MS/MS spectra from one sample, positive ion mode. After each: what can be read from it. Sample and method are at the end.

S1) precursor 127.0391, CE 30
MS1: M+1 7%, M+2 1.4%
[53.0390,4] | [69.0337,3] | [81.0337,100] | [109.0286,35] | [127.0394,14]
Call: The ion is C6H7O3+. It comes off at 4.1 min.
Fragment ions: 53.0390 C4H5+ (C2H2O3 lost); 81.0337 C5H5O+ (CH2O2 lost); 109.0286 C6H5O2+ (H2O lost); 127.0394 C6H7O3+ precursor

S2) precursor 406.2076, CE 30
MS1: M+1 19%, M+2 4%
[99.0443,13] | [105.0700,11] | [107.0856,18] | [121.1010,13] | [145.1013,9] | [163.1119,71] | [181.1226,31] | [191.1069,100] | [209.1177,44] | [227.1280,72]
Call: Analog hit: Deoxyloganic acid (Not validated) | CC1CCC2C(C(=O)O)=COC(OC3OC(CO)C(O)C(O)C3O)C12 | [M+NH4]+ | delta +28.0313 | +C2H4. 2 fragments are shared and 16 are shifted. Formula C18H28O9, [M+NH4]+. The formula is firmer than the structure. It comes off at 4.1 min.
Fragment ions: 99.0443 C5H7O2+; 105.0700 C8H9+; 107.0856 C8H11+; 121.1010 C9H13+; 145.1013 C11H13+; 163.1119 C11H15O+; 181.1226 C11H17O2+; 191.1069 C12H15O2+; 209.1177 C12H17O3+ (C6H15NO6 lost); 227.1280 C12H19O4+ (C6H13NO5 lost)

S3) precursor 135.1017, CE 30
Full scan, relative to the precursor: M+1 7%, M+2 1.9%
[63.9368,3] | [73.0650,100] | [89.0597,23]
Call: The ion is C6H15O3+. Likely class: Organooxygen compounds. Possibly formed in the source. It comes off at 4.2 min.
Fragment ions: 73.0650 C4H9O+ (C2H6O2 lost); 89.0597 C4H9O2+ (C2H6O lost)

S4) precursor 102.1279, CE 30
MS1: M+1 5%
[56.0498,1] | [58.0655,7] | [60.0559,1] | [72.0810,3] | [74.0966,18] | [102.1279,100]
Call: C6H16N+; most likely C6H15N as [M+H]+. No structure assigned. Likely class: Organonitrogen compounds. It comes off at 4.1 min.
Candidates for C6H15N [M+H]+, with the chance of each: Triethylamine, CCN(CC)CC: 45%; none of these: 55%
Fragment ions: 58.0655 C3H8N+ (C3H8 lost); 72.0810 C4H10N+ (C2H6 lost); 74.0966 C4H12N+ (C2H4 lost); 102.1279 C6H16N+ precursor

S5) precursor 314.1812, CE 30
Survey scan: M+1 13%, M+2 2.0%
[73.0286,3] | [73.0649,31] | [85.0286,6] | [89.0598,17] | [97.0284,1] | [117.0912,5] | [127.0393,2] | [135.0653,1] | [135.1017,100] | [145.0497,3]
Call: C12H28NO8+; most likely C12H24O8 as [M+NH4]+. No structure assigned. Likely class: Organooxygen compounds. It comes off at 4.1 min.
Candidates for C12H24O8 [M+NH4]+, with the chance of each: CCOCCOCCOC1OC(CO)C(O)C(O)C1O (in silico): 18%; none of these: 82%
Fragment ions: 73.0649 C4H9O+; 85.0286 C4H5O2+; 89.0598 C4H9O2+; 117.0912 C6H13O2+ (C6H15NO6 lost); 135.1017 C6H15O3+ (C6H13NO5 lost)

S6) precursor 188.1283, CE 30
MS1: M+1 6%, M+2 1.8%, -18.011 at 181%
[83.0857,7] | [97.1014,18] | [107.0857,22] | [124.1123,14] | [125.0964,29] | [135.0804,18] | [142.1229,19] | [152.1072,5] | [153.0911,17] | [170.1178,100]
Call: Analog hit: Azelaic acid | O=C(O)CCCCCCCC(=O)O | [M+H]+ | delta -0.9840 | +HN -O. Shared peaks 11, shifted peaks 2. Ion C9H18NO3+, neutral C9H17NO3. Treat the relationship as a lead only. It comes off at 4.2 min.
Fragment ions: 83.0857 C6H11+ (C3H7NO3 lost); 97.1014 C7H13+ (C2H5NO3 lost); 107.0857 C8H11+ (CH7NO3 lost); 124.1123 C8H14N+ (CH2O2 + H2O lost); 125.0964 C8H13O+ (CH5NO2 lost); 135.0804 C9H11O+ (2 H2O + NH3 lost); 142.1229 C8H16NO+ (CH2O2 lost); 152.1072 C9H14NO+ (2 H2O lost); 153.0911 C9H13O2+ (H2O + NH3 lost); 170.1178 C9H16NO2+ (H2O lost)

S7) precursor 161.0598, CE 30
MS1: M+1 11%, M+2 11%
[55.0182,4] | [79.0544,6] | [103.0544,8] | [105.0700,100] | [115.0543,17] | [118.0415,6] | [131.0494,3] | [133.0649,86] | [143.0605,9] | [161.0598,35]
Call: The ion is C10H9O2+. It comes off at 4.1 min.
Fragment ions: 79.0544 C6H7+ (C4H2O2 lost); 103.0544 C8H7+ (C2H2O2 lost); 105.0700 C8H9+ (C2O2 lost); 115.0543 C9H7+ (CH2O2 lost); 133.0649 C9H9O+ (CO lost); 161.0598 C10H9O2+ precursor

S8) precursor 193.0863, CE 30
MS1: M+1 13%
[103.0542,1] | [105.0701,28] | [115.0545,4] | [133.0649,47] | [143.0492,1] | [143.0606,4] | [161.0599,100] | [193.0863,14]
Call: The ion is C11H13O3+. Likely class: Phenols. It comes off at 4.2 min.
Fragment ions: 105.0701 C8H9+ (C3H4O3 lost); 115.0545 C9H7+ (C2H6O3 lost); 133.0649 C9H9O+ (C2H4O2 lost); 161.0599 C10H9O2+ (CH4O lost); 193.0863 C11H13O3+ precursor

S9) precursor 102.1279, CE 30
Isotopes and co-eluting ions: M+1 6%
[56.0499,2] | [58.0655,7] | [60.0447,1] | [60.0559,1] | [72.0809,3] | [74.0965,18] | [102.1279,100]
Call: C6H16N+; most likely C6H15N as [M+H]+. No structure assigned. Likely class: Organonitrogen compounds. It comes off at 4.1 min.
Candidates for C6H15N [M+H]+, with the chance of each: Triethylamine, CCN(CC)CC: 57%; none of these: 43%
Fragment ions: 58.0655 C3H8N+ (C3H8 lost); 72.0809 C4H10N+ (C2H6 lost); 74.0965 C4H12N+ (C2H4 lost); 102.1279 C6H16N+ precursor

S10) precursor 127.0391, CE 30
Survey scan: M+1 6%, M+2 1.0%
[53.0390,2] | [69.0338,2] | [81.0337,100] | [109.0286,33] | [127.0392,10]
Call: The ion is C6H7O3+. It comes off at 4.2 min.
Fragment ions: 81.0337 C5H5O+ (CH2O2 lost); 109.0286 C6H5O2+ (H2O lost); 127.0392 C6H7O3+ precursor

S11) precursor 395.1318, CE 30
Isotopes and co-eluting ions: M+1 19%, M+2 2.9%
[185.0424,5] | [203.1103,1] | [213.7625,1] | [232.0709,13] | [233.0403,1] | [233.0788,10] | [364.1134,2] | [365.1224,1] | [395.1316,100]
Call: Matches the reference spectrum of Syringin. Formula C17H24O9, ion [M+Na]+, structure O1C(CO)C(O)C(O)C(O)C1Oc1c(OC)cc(C=CCO)cc1OC. A positional isomer or stereoisomer could give the same spectrum. Compound class: Organic oxygen compounds / Organooxygen compounds. It comes off at 4.1 min.
Fragment ions: 185.0424 C6H10NaO5+; 232.0709 C11H13NaO4+•; 233.0788 C11H14NaO4+ (C6H10O5 lost); 364.1134 C16H21NaO8+•; 395.1316 C17H24NaO9+ precursor

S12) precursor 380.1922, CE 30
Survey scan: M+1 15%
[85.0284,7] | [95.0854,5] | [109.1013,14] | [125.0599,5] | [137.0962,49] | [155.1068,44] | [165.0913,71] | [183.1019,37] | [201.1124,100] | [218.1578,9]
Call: C16H30NO9+; most likely C16H26O9 as [M+NH4]+. No structure assigned. It comes off at 4.1 min.
Fragment ions: 85.0284 C4H5O2+; 95.0854 C7H11+; 109.1013 C8H13+; 125.0599 C7H9O2+; 137.0962 C9H13O+; 155.1068 C9H15O2+; 165.0913 C10H13O2+; 183.1019 C10H15O3+ (C6H15NO6 lost); 201.1124 C10H17O4+ (C6H13NO5 lost)

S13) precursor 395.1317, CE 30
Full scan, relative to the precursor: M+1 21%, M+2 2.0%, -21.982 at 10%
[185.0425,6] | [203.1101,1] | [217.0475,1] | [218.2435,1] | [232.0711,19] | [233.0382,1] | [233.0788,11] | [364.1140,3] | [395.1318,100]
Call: Syringin, C17H24O9, [M+Na]+, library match (level 2). SMILES COc1cc(C=CCO)cc(OC)c1OC1OC(CO)C(O)C(O)C1O No standard was run, so an isomer is possible. Belongs to Organooxygen compounds. It comes off at 4.2 min.
Fragment ions: 185.0425 C6H10NaO5+; 217.0475 C10H10NaO4+ (C7H14O5 lost); 232.0711 C11H13NaO4+•; 233.0788 C11H14NaO4+ (C6H10O5 lost); 364.1140 C16H21NaO8+•; 395.1318 C17H24NaO9+ precursor

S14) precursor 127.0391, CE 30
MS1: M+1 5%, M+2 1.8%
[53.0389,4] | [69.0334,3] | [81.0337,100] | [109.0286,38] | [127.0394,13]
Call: The ion is C6H7O3+. It comes off at 4.1 min.
Fragment ions: 53.0389 C4H5+ (C2H2O3 lost); 81.0337 C5H5O+ (CH2O2 lost); 109.0286 C6H5O2+ (H2O lost); 127.0394 C6H7O3+ precursor

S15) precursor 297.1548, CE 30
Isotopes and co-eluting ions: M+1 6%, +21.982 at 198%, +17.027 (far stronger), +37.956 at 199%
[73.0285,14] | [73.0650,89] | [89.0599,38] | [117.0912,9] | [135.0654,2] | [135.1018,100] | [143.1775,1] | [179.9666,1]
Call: C12H25O8+; most likely C12H24O8 as [M+H]+. No structure assigned. It comes off at 4.1 min.
Candidates for C12H24O8 [M+H]+, with the chance of each: CCOCCOCCOC1OC(CO)C(O)C(O)C1O (in silico): 15%; none of these: 85%
Fragment ions: 73.0285 C3H5O2+; 73.0650 C4H9O+; 89.0599 C4H9O2+; 117.0912 C6H13O2+ (C6H12O6 lost); 135.1018 C6H15O3+ (C6H10O5 lost)

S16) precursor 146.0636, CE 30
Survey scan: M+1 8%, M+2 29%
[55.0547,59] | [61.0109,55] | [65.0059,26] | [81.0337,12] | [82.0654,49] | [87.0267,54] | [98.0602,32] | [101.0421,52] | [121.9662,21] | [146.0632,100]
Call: The ion is C6H12NOS+. Likely class: Sulfoxides. It comes off at 4.1 min.
Fragment ions: 55.0547 C4H7+ (C2H5NOS lost); 61.0109 C2H5S+ (C4H7NO lost); 65.0059 CH5OS+ (C5H7N lost); 81.0337 C5H5O+ (CH7NS lost); 82.0654 C5H8N+ (CH4OS lost); 87.0267 C4H7S+ (C2H5NO lost); 98.0602 C5H8NO+ (CH4S lost); 101.0421 C5H9S+ (CH3NO lost); 146.0632 C6H12NOS+ precursor

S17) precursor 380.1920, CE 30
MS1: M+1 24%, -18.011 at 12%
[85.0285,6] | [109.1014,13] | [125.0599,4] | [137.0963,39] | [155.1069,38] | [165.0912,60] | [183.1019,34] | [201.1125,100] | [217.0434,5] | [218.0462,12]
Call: The ion is C16H30NO9+. It comes off at 4.2 min.
Fragment ions: 85.0285 C4H5O2+; 109.1014 C8H13+; 137.0963 C9H13O+; 155.1069 C9H15O2+; 165.0912 C10H13O2+; 183.1019 C10H15O3+ (C6H15NO6 lost); 201.1125 C10H17O4+ (C6H13NO5 lost)

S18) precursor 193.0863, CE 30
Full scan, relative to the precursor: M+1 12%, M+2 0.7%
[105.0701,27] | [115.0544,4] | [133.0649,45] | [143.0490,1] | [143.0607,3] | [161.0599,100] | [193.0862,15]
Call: The ion is C11H13O3+. Likely class: Phenols. It comes off at 4.1 min.
Fragment ions: 105.0701 C8H9+ (C3H4O3 lost); 133.0649 C9H9O+ (C2H4O2 lost); 161.0599 C10H9O2+ (CH4O lost); 193.0862 C11H13O3+ precursor

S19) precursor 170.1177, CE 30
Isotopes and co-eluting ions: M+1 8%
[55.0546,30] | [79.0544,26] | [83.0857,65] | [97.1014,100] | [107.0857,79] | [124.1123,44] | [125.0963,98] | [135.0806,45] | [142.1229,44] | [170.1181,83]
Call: The ion is C9H16NO2+. It comes off at 4.1 min.
Fragment ions: 55.0546 C4H7+ (C5H9NO2 lost); 79.0544 C6H7+ (C3H9NO2 lost); 83.0857 C6H11+ (C3H5NO2 lost); 97.1014 C7H13+ (C2H3NO2 lost); 107.0857 C8H11+ (CH5NO2 lost); 124.1123 C8H14N+ (CH2O2 lost); 125.0963 C8H13O+ (CH3NO lost); 135.0806 C9H11O+ (H2O + NH3 lost); 142.1229 C8H16NO+ (CO lost); 170.1181 C9H16NO2+ precursor

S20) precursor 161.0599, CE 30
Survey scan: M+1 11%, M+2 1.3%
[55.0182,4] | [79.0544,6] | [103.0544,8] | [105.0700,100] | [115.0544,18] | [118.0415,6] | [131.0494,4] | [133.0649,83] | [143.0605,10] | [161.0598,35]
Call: The ion is C10H9O2+. It comes off at 4.1 min.
Fragment ions: 55.0182 C3H3O+ (C7H6O lost); 79.0544 C6H7+ (C4H2O2 lost); 103.0544 C8H7+ (C2H2O2 lost); 105.0700 C8H9+ (C2O2 lost); 115.0544 C9H7+ (CH2O2 lost); 133.0649 C9H9O+ (CO lost); 161.0598 C10H9O2+ precursor

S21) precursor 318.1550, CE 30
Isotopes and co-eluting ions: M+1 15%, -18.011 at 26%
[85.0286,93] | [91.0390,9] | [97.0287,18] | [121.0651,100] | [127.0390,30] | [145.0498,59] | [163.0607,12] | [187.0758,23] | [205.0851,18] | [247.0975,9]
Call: [M+NH4]+, C14H20O7, OCC1OC(OCCc2ccc(O)cc2)C(O)C(O)C1O, Salidroside [level 2] The spectrum does not separate it from 2-[4-(2-hydroxyethyl)phenoxy]-6-(hydroxymethyl)oxane-3,4,5-triol (OCCc1ccc(OC2OC(CO)C(O)C(O)C2O)cc1). Class: Organooxygen compounds. It comes off at 4.2 min.
Fragment ions: 85.0286 C4H5O2+; 91.0390 C3H7O3+; 97.0287 C5H5O2+; 121.0651 C8H9O+ (C6H15NO6 lost); 127.0390 C6H7O3+ (C8H17NO4 lost); 145.0498 C6H9O4+ (C8H15NO3 lost); 187.0758 C12H11O2+ (C2H13NO5 lost)

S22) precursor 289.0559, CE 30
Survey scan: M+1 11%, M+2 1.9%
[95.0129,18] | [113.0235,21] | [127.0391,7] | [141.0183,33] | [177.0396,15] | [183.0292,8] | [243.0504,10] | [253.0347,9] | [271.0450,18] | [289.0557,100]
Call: C11H13O9+; most likely C11H12O9 as [M+H]+. No structure assigned. It comes off at 4.2 min.
Fragment ions: 95.0129 C5H3O2+ (C6H10O7 lost); 113.0235 C5H5O3+ (C6H8O6 lost); 127.0391 C6H7O3+ (C5H6O6 lost); 141.0183 C6H5O4+ (C5H8O5 lost); 177.0396 C6H9O6+ (C5H4O3 lost); 183.0292 C8H7O5+ (C3H6O4 lost); 243.0504 C10H11O7+ (CH2O2 lost); 253.0347 C11H9O7+ (2 H2O lost); 271.0450 C11H11O8+ (H2O lost); 289.0557 C11H13O9+ precursor

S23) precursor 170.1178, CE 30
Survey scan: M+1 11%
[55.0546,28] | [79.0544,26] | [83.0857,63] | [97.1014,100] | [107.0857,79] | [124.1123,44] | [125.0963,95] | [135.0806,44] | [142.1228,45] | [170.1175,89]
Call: The ion is C9H16NO2+. It comes off at 4.2 min.
Fragment ions: 55.0546 C4H7+ (C5H9NO2 lost); 79.0544 C6H7+ (C3H9NO2 lost); 83.0857 C6H11+ (C3H5NO2 lost); 97.1014 C7H13+ (C2H3NO2 lost); 107.0857 C8H11+ (CH5NO2 lost); 124.1123 C8H14N+ (CH2O2 lost); 125.0963 C8H13O+ (CH3NO lost); 135.0806 C9H11O+ (H2O + NH3 lost); 142.1228 C8H16NO+ (CO lost); 170.1175 C9H16NO2+ precursor

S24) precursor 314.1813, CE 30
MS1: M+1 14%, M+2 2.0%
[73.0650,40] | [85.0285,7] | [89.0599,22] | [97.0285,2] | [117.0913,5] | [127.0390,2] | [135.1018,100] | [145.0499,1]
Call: C12H28NO8+; most likely C12H24O8 as [M+NH4]+. No structure assigned. Likely class: Organooxygen compounds. It comes off at 4.2 min.
Candidates for C12H24O8 [M+NH4]+, with the chance of each: CCOCCOCCOC1OC(CO)C(O)C(O)C1O (in silico): 18%; none of these: 82%
Fragment ions: 73.0650 C4H9O+; 85.0285 C4H5O2+; 89.0599 C4H9O2+; 117.0913 C6H13O2+ (C6H15NO6 lost); 135.1018 C6H15O3+ (C6H13NO5 lost)

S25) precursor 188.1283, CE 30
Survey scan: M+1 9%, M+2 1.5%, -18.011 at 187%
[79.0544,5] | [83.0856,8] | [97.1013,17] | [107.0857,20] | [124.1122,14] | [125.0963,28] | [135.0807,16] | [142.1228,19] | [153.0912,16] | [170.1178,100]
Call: C9H18NO3+; most likely C9H17NO3 as [M+H]+. No structure assigned. Likely class: Fatty Acyls. It comes off at 4.1 min.
Candidates for C9H17NO3 [M+H]+, with the chance of each: 9-amino-9-oxononanoic acid, NC(=O)CCCCCCCC(=O)O: 35%; 8-amino-7-oxononanoic acid, CC(N)C(=O)CCCCCC(=O)O: 7%; 8-amino-2-methyl-8-oxooctanoic acid, CC(CCCCCC(N)=O)C(=O)O: 5%; none of these: 53%
Fragment ions: 79.0544 C6H7+ (C3H11NO3 lost); 83.0856 C6H11+ (C3H7NO3 lost); 97.1013 C7H13+ (C2H5NO3 lost); 107.0857 C8H11+ (CH7NO3 lost); 124.1122 C8H14N+ (CH2O2 + H2O lost); 125.0963 C8H13O+ (CH5NO2 lost); 135.0807 C9H11O+ (2 H2O + NH3 lost); 142.1228 C8H16NO+ (CH2O2 lost); 153.0912 C9H13O2+ (H2O + NH3 lost); 170.1178 C9H16NO2+ (H2O lost)

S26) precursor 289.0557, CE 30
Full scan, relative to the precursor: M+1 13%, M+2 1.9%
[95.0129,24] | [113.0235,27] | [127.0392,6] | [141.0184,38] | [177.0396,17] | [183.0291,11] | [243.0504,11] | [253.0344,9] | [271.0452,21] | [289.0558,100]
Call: C11H13O9+; most likely C11H12O9 as [M+H]+. No structure assigned. It comes off at 4.1 min.
Fragment ions: 95.0129 C5H3O2+ (C6H10O7 lost); 113.0235 C5H5O3+ (C6H8O6 lost); 127.0392 C6H7O3+ (C5H6O6 lost); 141.0184 C6H5O4+ (C5H8O5 lost); 177.0396 C6H9O6+ (C5H4O3 lost); 183.0291 C8H7O5+ (C3H6O4 lost); 243.0504 C10H11O7+ (CH2O2 lost); 253.0344 C11H9O7+ (2 H2O lost); 271.0452 C11H11O8+ (H2O lost); 289.0558 C11H13O9+ precursor

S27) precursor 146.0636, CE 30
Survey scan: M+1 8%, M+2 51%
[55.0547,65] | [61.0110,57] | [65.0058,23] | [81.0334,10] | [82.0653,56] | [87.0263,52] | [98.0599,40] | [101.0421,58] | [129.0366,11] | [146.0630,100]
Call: The ion is C6H12NOS+. Likely class: Sulfoxides. It comes off at 4.1 min.
Fragment ions: 55.0547 C4H7+ (C2H5NOS lost); 61.0110 C2H5S+ (C4H7NO lost); 65.0058 CH5OS+ (C5H7N lost); 81.0334 C5H5O+ (CH7NS lost); 82.0653 C5H8N+ (CH4OS lost); 87.0263 C4H7S+ (C2H5NO lost); 98.0599 C5H8NO+ (CH4S lost); 101.0421 C5H9S+ (CH3NO lost); 129.0366 C6H9OS+ (NH3 lost); 146.0630 C6H12NOS+ precursor

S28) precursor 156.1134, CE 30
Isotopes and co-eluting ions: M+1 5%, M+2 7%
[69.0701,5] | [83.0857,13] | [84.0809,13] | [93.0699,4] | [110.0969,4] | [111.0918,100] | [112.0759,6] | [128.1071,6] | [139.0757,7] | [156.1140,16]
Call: The ion is C7H14N3O+. Likely class: Carboxylic acids and derivatives. It comes off at 4.1 min.
Fragment ions: 69.0701 C5H9+ (C2H5N3O lost); 83.0857 C6H11+ (CH3N3O lost); 84.0809 C5H10N+ (C2H4N2O lost); 111.0918 C6H11N2+ (CH3NO lost); 112.0759 C6H10NO+ (CH4N2 lost); 156.1140 C7H14N3O+ precursor

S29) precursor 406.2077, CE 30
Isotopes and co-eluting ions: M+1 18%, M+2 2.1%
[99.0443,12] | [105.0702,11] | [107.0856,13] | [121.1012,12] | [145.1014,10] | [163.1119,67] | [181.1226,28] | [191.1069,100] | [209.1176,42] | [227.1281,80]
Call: C18H32NO9+; most likely C18H28O9 as [M+NH4]+. No structure assigned. It comes off at 4.1 min.
Candidates for C18H28O9 [M+NH4]+, with the chance of each: 12:4+3O fatty acyl hexoside, O=C(O)CC1CCC(=O)C1CC=CCCOC1OC(CO)C(O)C(O)C1O: 6%; CC=CC(CC1C(=O)CCC1CC(=O)O)OC1OC(CO)C(O)C(O)C1O: 5%; none of these: 89%
Fragment ions: 99.0443 C5H7O2+; 105.0702 C8H9+; 107.0856 C8H11+; 121.1012 C9H13+; 145.1014 C11H13+; 163.1119 C11H15O+; 181.1226 C11H17O2+; 191.1069 C12H15O2+; 209.1176 C12H17O3+ (C6H15NO6 lost); 227.1281 C12H19O4+ (C6H13NO5 lost)

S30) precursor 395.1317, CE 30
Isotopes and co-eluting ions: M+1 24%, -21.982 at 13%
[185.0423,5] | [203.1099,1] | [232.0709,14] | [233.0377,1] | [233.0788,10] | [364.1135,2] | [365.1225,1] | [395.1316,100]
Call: [M+Na]+, C17H24O9, COc1cc(C=CCO)cc(OC)c1OC1OC(CO)C(O)C(O)C1O, Syringin [level 2] Stereochemistry is not determined. Belongs to Organooxygen compounds. It comes off at 4.1 min.
Fragment ions: 185.0423 C6H10NaO5+; 232.0709 C11H13NaO4+•; 233.0788 C11H14NaO4+ (C6H10O5 lost); 364.1135 C16H21NaO8+•; 395.1316 C17H24NaO9+ precursor

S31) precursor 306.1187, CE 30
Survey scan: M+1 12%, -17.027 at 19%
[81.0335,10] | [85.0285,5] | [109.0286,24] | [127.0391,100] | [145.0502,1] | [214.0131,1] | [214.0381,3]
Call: The ion is C12H20NO8+. It comes off at 4.1 min.
Fragment ions: 81.0335 C5H5O+; 85.0285 C4H5O2+; 109.0286 C6H5O2+ (C6H15NO6 lost); 127.0391 C6H7O3+ (C6H13NO5 lost)

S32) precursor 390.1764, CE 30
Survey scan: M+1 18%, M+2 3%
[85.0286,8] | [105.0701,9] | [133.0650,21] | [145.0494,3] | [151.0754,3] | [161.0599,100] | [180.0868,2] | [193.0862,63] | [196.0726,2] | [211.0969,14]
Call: Syringin, C17H24O9, [M+NH4]+, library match (level 2). SMILES COc1cc(C=CCO)cc(OC)c1OC1OC(CO)C(O)C(O)C1O Stereochemistry is not determined. (Organic oxygen compounds / Organooxygen compounds). It comes off at 4.1 min.
Fragment ions: 85.0286 C4H5O2+; 105.0701 C8H9+; 133.0650 C9H9O+; 145.0494 C6H9O4+; 151.0754 C9H11O2+; 161.0599 C10H9O2+; 193.0862 C11H13O3+ (C6H15NO6 lost); 211.0969 C11H15O4+ (C6H13NO5 lost)

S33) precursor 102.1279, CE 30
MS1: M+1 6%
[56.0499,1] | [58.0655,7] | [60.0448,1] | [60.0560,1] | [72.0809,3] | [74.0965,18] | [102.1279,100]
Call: C6H16N+; most likely C6H15N as [M+H]+. No structure assigned. Likely class: Organonitrogen compounds. It comes off at 4.2 min.
Candidates for C6H15N [M+H]+, with the chance of each: Triethylamine, CCN(CC)CC: 57%; none of these: 43%
Fragment ions: 58.0655 C3H8N+ (C3H8 lost); 72.0809 C4H10N+ (C2H6 lost); 74.0965 C4H12N+ (C2H4 lost); 102.1279 C6H16N+ precursor

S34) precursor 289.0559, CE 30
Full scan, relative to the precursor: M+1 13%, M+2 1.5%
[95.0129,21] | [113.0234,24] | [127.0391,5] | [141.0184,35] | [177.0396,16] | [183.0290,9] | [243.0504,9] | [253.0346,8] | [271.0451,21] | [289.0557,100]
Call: C11H13O9+; most likely C11H12O9 as [M+H]+. No structure assigned. It comes off at 4.1 min.
Fragment ions: 95.0129 C5H3O2+ (C6H10O7 lost); 113.0234 C5H5O3+ (C6H8O6 lost); 127.0391 C6H7O3+ (C5H6O6 lost); 141.0184 C6H5O4+ (C5H8O5 lost); 177.0396 C6H9O6+ (C5H4O3 lost); 183.0290 C8H7O5+ (C3H6O4 lost); 243.0504 C10H11O7+ (CH2O2 lost); 253.0346 C11H9O7+ (2 H2O lost); 271.0451 C11H11O8+ (H2O lost); 289.0557 C11H13O9+ precursor

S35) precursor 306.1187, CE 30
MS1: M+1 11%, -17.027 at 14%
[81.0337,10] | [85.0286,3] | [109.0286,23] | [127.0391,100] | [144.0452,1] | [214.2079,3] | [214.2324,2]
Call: The ion is C12H20NO8+. It comes off at 4.1 min.
Fragment ions: 81.0337 C5H5O+; 109.0286 C6H5O2+ (C6H15NO6 lost); 127.0391 C6H7O3+ (C6H13NO5 lost)

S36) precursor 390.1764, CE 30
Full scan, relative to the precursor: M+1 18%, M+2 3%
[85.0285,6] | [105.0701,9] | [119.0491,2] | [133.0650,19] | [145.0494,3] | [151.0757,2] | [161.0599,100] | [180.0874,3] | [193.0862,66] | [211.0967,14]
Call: Syringin, C17H24O9, [M+NH4]+, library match (level 2). SMILES COc1cc(C=CCO)cc(OC)c1OC1OC(CO)C(O)C(O)C1O Isomers are not excluded. Compound class: Organooxygen compounds. It comes off at 4.2 min.
Fragment ions: 85.0285 C4H5O2+; 105.0701 C8H9+; 119.0491 C8H7O+; 133.0650 C9H9O+; 145.0494 C6H9O4+; 151.0757 C9H11O2+; 161.0599 C10H9O2+; 193.0862 C11H13O3+ (C6H15NO6 lost); 211.0967 C11H15O4+ (C6H13NO5 lost)

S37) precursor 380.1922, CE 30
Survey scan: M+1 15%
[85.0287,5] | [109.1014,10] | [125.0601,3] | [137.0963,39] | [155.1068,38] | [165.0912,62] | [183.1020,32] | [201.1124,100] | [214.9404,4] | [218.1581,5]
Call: C16H30NO9+; most likely C16H26O9 as [M+NH4]+. No structure assigned. It comes off at 4.1 min.
Fragment ions: 85.0287 C4H5O2+; 109.1014 C8H13+; 137.0963 C9H13O+; 155.1068 C9H15O2+; 165.0912 C10H13O2+; 183.1020 C10H15O3+ (C6H15NO6 lost); 201.1124 C10H17O4+ (C6H13NO5 lost)

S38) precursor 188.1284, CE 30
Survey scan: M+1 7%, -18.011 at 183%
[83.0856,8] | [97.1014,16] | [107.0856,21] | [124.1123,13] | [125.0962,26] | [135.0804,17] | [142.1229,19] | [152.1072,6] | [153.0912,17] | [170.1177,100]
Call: Level 3: related to the [M+H]+ ion of Azelaic acid, O=C(O)CCCCCCCC(=O)O, with +HN -O (-0.9840 Da). 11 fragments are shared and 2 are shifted. Likely C9H17NO3, observed as [M+H]+. The link is tentative. It comes off at 4.1 min.
Fragment ions: 83.0856 C6H11+ (C3H7NO3 lost); 97.1014 C7H13+ (C2H5NO3 lost); 107.0856 C8H11+ (CH7NO3 lost); 124.1123 C8H14N+ (CH2O2 + H2O lost); 125.0962 C8H13O+ (CH5NO2 lost); 135.0804 C9H11O+ (2 H2O + NH3 lost); 142.1229 C8H16NO+ (CH2O2 lost); 152.1072 C9H14NO+ (2 H2O lost); 153.0912 C9H13O2+ (H2O + NH3 lost); 170.1177 C9H16NO2+ (H2O lost)

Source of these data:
Organism: Arabidopsis thaliana
Instrument: Thermo Q Exactive HF hybrid Orbitrap
Method: HILIC amide, positive mode
Material: plant tissue
Title: Arabidopsis Nit1 knockout metabolomics
Repository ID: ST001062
